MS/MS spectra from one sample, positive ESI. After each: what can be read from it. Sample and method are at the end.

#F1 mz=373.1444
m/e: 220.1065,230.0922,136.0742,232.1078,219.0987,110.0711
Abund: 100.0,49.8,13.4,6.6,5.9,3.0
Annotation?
Unassigned. Retention time: 97 s.

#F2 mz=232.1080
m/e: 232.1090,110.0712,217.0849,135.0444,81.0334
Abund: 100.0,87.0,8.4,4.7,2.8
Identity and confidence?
The ion is C12H14N3O2+. Retention time: 99 s.
Assigned peaks: 232.1090: precursor; 135.0444: C8H7O2+ (loss of C4H7N3); 110.0712: C5H8N3+ (loss of C7H6O2)

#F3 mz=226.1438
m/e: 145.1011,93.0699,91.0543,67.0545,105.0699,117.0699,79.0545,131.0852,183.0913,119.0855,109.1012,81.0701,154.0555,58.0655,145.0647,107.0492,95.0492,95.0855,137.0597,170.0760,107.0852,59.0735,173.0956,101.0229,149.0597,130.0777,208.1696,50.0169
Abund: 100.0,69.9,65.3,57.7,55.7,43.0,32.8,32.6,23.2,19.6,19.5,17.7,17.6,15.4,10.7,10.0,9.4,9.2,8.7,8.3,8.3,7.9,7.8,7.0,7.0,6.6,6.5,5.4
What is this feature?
The ion is C12H20NO3+. Retention time: 96 s.
Assigned peaks: 173.0956: C12H13O+ (loss of 2 H2O + NH3); 149.0597: C9H9O2+ (loss of C3H11NO); 145.1011: C11H13+ (loss of CH7NO3); 145.0647: C10H9O+ (loss of C2H11NO2); 137.0597: C8H9O2+ (loss of C4H11NO); 131.0852: C10H11+ (loss of C2H9NO3); 119.0855: C9H11+ (loss of C3H9NO3); 117.0699: C9H9+ (loss of C3H11NO3); 109.1012: C8H13+ (loss of C4H7NO3); 107.0852: C8H11+ (loss of C4H9NO3); 107.0492: C7H7O+ (loss of C5H13NO2); 105.0699: C8H9+ (loss of C4H11NO3); 101.0229: C4H5O3+ (loss of C8H15N); 95.0855: C7H11+ (loss of C5H9NO3); 95.0492: C6H7O+ (loss of C6H13NO2); 93.0699: C7H9+ (loss of C5H11NO3); 91.0543: C7H7+ (loss of C5H13NO3); 81.0701: C6H9+ (loss of C6H11NO3); 79.0545: C6H7+ (loss of C6H13NO3); 67.0545: C5H7+ (loss of C7H13NO3)

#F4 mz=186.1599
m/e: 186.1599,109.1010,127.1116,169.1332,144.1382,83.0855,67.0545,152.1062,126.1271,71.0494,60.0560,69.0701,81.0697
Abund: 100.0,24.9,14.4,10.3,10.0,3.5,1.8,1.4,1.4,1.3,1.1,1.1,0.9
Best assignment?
Ion C9H20N3O+, likely [M+H]+ of C9H19N3O; structure open. Retention time: 84 s.
Structure candidates for C9H19N3O [M+H]+, most likely first: 2-(7-oxooctyl)guanidine, CC(=O)CCCCCCN=C(N)N: 45%; none of these: 55%
Assigned peaks: 186.1599: precursor; 169.1332: C9H17N2O+ (loss of NH3); 144.1382: C8H18NO+ (loss of CH2N2); 127.1116: C8H15O+ (loss of CH5N3); 126.1271: C8H16N+ (loss of CH4N2O); 109.1010: C8H13+ (loss of CH7N3O); 83.0855: C6H11+ (loss of C3H9N3O); 71.0494: C4H7O+ (loss of C5H13N3); 69.0701: C5H9+ (loss of C4H11N3O); 67.0545: C5H7+ (loss of C4H13N3O)

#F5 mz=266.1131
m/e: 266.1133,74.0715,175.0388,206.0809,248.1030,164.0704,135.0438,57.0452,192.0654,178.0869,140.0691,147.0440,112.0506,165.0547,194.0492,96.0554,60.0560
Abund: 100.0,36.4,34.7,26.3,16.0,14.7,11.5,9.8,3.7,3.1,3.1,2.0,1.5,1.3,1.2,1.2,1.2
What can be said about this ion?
Ion C12H16N3O4+, likely [M+H]+ of C12H15N3O4; structure open. Retention time: 96 s.
Assigned peaks: 266.1133: precursor; 248.1030: C12H14N3O3+ (loss of H2O); 206.0809: C11H12NO3+ (loss of CH4N2O); 192.0654: C10H10NO3+ (loss of C2H6N2O); 178.0869: C10H12NO2+ (loss of C2H4N2O2); 175.0388: C10H7O3+ (loss of C2H9N3O); 164.0704: C9H10NO2+ (loss of C3H6N2O2); 147.0440: C9H7O2+ (loss of C3H9N3O2); 135.0438: C8H7O2+ (loss of C4H9N3O2); 112.0506: C4H6N3O+ (loss of C8H10O3); 57.0452: C2H5N2+

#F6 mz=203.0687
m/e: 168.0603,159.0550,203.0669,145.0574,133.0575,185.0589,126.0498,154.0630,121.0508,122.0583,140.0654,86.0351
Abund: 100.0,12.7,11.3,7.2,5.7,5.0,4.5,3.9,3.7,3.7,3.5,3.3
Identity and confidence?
Unknown. Retention time: 94 s.

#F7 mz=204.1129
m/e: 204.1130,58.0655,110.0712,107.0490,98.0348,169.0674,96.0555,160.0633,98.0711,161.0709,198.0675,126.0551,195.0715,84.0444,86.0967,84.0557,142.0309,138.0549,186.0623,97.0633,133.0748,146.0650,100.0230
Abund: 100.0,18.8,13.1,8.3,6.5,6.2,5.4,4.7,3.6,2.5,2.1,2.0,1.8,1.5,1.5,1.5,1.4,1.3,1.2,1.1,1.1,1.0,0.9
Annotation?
Best ion formula, uncertain: C11H14N3O+. Retention time: 96 s.
Assigned peaks: 204.1130: precursor; 161.0709: C9H9N2O+ (loss of C2H5N); 160.0633: C9H8N2O+•; 110.0712: C5H8N3+ (loss of C6H6O); 107.0490: C7H7O+ (loss of C4H7N3); 98.0711: C4H8N3+ (loss of C7H6O); 98.0348: C3H4N3O+ (loss of C8H10); 96.0555: C4H6N3+ (loss of C7H8O); 84.0557: C3H6N3+ (loss of C8H8O); 84.0444: C4H6NO+ (loss of C7H8N2); 58.0655: C3H8N+ (loss of C8H6N2O)

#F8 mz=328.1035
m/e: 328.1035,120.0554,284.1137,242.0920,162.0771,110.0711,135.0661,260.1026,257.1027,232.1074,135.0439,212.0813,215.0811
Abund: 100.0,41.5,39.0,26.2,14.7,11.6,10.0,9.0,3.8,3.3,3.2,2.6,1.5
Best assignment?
Ion C15H14N5O4+, likely [M+H]+ of C15H13N5O4; structure open. Retention time: 84 s.
Assigned peaks: 328.1035: precursor; 284.1137: C14H14N5O2+ (loss of CO2); 260.1026: C13H14N3O3+ (loss of C2N2O); 257.1027: C13H13N4O2+ (loss of C2HNO2); 242.0920: C13H12N3O2+ (loss of C2H2N2O2); 232.1074: C12H14N3O2+ (loss of C3N2O2); 212.0813: C12H10N3O+ (loss of C3H4N2O3); 162.0771: C7H8N5+ (loss of C8H6O4); 135.0661: C6H7N4+ (loss of C9H7NO4); 135.0439: C8H7O2+ (loss of C7H7N5O2); 120.0554: C6H6N3+; 110.0711: C5H8N3+

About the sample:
Source given for the study: environmental samples
Acquired on: Q Exactive
Run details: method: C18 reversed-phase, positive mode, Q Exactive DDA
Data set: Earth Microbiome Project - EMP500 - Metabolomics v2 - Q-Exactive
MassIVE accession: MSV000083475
